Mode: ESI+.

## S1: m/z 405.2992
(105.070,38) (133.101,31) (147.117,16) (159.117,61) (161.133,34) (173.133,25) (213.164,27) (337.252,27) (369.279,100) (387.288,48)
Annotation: Level 3: C25H40O4 | [M+H]+ | COC(=O)CCC(C)C1CCC2C3CC(=O)C4CC(O)CCC4(C)C3CCC12C or isomer. Eluted at 376 s.
Fragment ions: 105.070 C8H9+ | 133.101 C10H13+ | 147.117 C11H15+ | 159.117 C12H15+ | 161.133 C12H17+ | 173.133 C13H17+ | 213.164 C16H21+ | 337.252 C24H33O+ (loss of CH8O3) | 369.279 C25H37O2+ (loss of 2 H2O)

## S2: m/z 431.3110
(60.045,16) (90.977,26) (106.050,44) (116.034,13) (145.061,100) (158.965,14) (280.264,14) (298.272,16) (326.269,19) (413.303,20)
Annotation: Ion C22H43N2O6+, likely [M+H]+ of C22H42N2O6; structure open. (p = 1.00). Eluted at 378 s.
Ranked candidates for C22H42N2O6 [M+H]+: N-3-hydroxy-13-methyl-hexadecanoyl glycyl-serine, CC(C)CCCCCCCCCCCC(O)CC(=O)NCC(=O)NC(CO)C(=O)O: 0.30 | CCCCCCCCCCCCCCC(O)CC(=O)NCC(=O)NC(CO)C(=O)O (in silico): 0.03 | CCCC(C)CCCCCCCCCC(O)CC(=O)NCC(=O)NC(CO)C(=O)O: 0.03 | something else: 0.64
Fragment ions: 60.045 C2H6NO+ | 106.050 C3H8NO3+ | 116.034 C4H6NO3+ | 145.061 C5H9N2O3+ | 280.264 C18H34NO+ | 326.269 C19H36NO3+

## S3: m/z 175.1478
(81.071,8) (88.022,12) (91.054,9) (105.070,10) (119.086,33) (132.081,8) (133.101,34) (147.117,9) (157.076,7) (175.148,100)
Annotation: Ion formula C13H19+; adduct and structure open. (p = 1.00). Eluted at 379 s.
Ranked candidates for C13H20O [M+H-H2O]+: 2,5,5-trimethyl-1,3,6,7-tetrahydronaphthalen-2-ol, CC1(O)CC=C2C(=CCCC2(C)C)C1: 0.12 | CC1=CC2=CC(O)CC(C)(C)C2CC1 (in silico): 0.03 | something else: 0.85
Fragment ions: 81.071 C6H9+ (loss of C7H10) | 91.054 C7H7+ (loss of C6H12) | 105.070 C8H9+ (loss of C5H10) | 119.086 C9H11+ (loss of C4H8) | 133.101 C10H13+ (loss of C3H6) | 147.117 C11H15+ (loss of C2H4) | 175.148 precursor

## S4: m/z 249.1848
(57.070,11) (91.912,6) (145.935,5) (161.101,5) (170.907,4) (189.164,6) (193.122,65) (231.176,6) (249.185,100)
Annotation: Ion formula C16H25O2+; adduct and structure open. (p = 0.99). Eluted at 381 s.
Fragment ions: 57.070 C4H9+ | 189.164 C14H21+ (loss of C2H4O2) | 193.122 C12H17O2+ (loss of C4H8) | 231.176 C16H23O+ (loss of H2O) | 249.185 precursor

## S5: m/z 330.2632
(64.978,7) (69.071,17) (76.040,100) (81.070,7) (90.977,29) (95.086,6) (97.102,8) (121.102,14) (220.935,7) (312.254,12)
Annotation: Formula C18H35NO4, ion [M+H]+. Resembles 3-hydroxyhexadecanoyl glycine (CCCCCCCCCCCCCC(O)CC(=O)NCC(=O)O) but not peak for peak; possibly an isomer. Branching and double-bond position are not determined by this spectrum. Eluted at 389 s.
Fragment ions: 69.071 C5H9+ | 76.040 C2H6NO2+ | 81.070 C6H9+ | 95.086 C7H11+ | 97.102 C7H13+ | 121.102 C9H13+ | 312.254 C18H34NO3+ (loss of H2O)

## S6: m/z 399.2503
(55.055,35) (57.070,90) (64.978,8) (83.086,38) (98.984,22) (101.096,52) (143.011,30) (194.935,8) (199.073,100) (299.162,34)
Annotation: Ion formula C18H40O7P+; adduct and structure open. Likely class: Organic phosphoric acids and derivatives. (p = 1.00). Eluted at 392 s.
Fragment ions: 55.055 C4H7+ | 57.070 C4H9+ | 83.086 C6H11+ | 98.984 H4O4P+ | 101.096 C6H13O+ | 143.011 C2H8O5P+ | 199.073 C6H16O5P+ | 299.162 C12H28O6P+

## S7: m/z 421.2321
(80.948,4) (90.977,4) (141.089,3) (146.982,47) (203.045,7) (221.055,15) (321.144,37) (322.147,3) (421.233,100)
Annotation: Ion C18H39NaO7P+, likely [M+Na]+ of C18H39O7P; structure open. (p = 0.99). Eluted at 393 s.
Ranked candidates for C18H39O7P [M+Na]+: Tri(butoxyethyl)phosphate, CCCCOCCOP(=O)(OCCOCCCC)OCCOCCCC: 0.17 | something else: 0.83
Fragment ions: 141.089 C6H14NaO2+ | 146.982 C2H5NaO4P+ | 203.045 C6H13NaO4P+ | 221.055 C6H15NaO5P+ | 321.144 C12H27NaO6P+ | 421.233 precursor

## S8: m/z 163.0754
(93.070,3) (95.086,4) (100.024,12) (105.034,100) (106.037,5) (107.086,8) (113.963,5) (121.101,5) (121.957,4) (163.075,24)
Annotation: Ion formula C10H11O2+; adduct and structure open. (p = 1.00). Eluted at 397 s.
Ranked candidates for C10H10O2 [M+H]+: Benzoylacetone, CC(=O)CC(=O)c1ccccc1: 0.41 | Allyl benzoate, C=CCOC(=O)c1ccccc1: 0.10 | something else: 0.49
Fragment ions: 105.034 C7H5O+ (loss of C3H6O) | 107.086 C8H11+ (loss of C2O2) | 163.075 precursor

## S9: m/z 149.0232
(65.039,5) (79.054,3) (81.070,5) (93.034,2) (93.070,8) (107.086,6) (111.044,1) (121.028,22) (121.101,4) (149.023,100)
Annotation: Ion formula C8H5O3+; adduct and structure open. (p = 1.00). Eluted at 404 s.
Fragment ions: 65.039 C5H5+ (loss of C3O3) | 93.034 C6H5O+ (loss of C2O2) | 121.028 C7H5O2+ (loss of CO) | 149.023 precursor

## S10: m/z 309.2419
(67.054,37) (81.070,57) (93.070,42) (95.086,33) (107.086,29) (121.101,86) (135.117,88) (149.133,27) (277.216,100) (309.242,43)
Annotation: Ion formula C19H33O3+; adduct and structure open. (p = 1.00). Eluted at 404 s.
Fragment ions: 67.054 C5H7+ | 81.070 C6H9+ | 93.070 C7H9+ | 95.086 C7H11+ | 107.086 C8H11+ | 121.101 C9H13+ | 135.117 C10H15+ | 149.133 C11H17+ | 277.216 C18H29O2+ (loss of CH4O) | 309.242 precursor

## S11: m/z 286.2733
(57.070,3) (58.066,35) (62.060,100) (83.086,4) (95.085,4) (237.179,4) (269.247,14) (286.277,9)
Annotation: NAE 15:0, C17H35NO2, [M+H]+; N-acylethanolamine by its class-specific fragments. Eluted at 406 s.
Fragment ions: 58.066 C3H8N+ | 62.060 C2H8NO+ | 269.247 C17H33O2+ (loss of NH3) | 286.277 precursor

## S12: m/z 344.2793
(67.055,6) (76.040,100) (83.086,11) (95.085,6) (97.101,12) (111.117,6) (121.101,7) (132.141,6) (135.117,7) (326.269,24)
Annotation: Ion formula C19H38NO4+; adduct and structure open. (p = 1.00). Eluted at 407 s.
Fragment ions: 67.055 C5H7+ | 76.040 C2H6NO2+ | 83.086 C6H11+ | 95.085 C7H11+ | 97.101 C7H13+ | 111.117 C8H15+ | 121.101 C9H13+ | 135.117 C10H15+ | 326.269 C19H36NO3+ (loss of H2O)

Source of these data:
Sample origin: Rattus norvegicus
Acquired on: Q Exactive
Preparation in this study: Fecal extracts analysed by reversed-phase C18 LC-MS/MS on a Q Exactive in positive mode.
Material: feces
Treatment: prebiotic diet
Data set: ONR Primary - Rat - fecal
